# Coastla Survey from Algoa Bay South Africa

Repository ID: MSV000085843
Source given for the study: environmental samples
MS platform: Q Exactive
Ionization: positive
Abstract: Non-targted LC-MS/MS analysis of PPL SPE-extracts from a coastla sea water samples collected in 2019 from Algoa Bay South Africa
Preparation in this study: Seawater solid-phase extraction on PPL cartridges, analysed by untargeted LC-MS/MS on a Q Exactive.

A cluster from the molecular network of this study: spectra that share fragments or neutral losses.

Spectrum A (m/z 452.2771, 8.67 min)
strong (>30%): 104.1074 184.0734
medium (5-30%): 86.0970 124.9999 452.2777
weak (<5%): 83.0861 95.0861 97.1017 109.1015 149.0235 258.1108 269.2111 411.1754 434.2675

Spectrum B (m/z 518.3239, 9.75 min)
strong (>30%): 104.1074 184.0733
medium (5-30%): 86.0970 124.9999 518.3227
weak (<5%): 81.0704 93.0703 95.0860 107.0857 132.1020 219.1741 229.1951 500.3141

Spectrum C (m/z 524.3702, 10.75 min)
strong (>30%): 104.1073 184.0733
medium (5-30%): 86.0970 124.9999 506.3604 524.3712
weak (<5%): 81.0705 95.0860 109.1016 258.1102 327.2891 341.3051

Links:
C = A +C5H12 (72.0932)
C = B +H6 (6.0463)

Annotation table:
C: Peaks explained: 506.3604 C26H53NO6P+, 184.0733 C5H15NO4P+, 124.9999 C2H6O4P+, 104.1073 C5H14NO+, 86.0970 C5H12N+. Fragments are those of a lysophosphatidylcholine. Mass fits LPC 18:0, C26H54NO7P, as [M+H]+. The spectrum gives chain length, not branching or attachment site.
A: Peaks explained: 184.0734 C5H15NO4P+, 104.1074 C5H14NO+. [M+H]+ of LPC 13:1, C21H42NO7P (rule-based lipid annotation). Double-bond position and branching are not determined.
B: Fragments are those of a lysophosphatidylcholine. Mass fits LPC 18:3, C26H48NO7P, as [M+H]+.
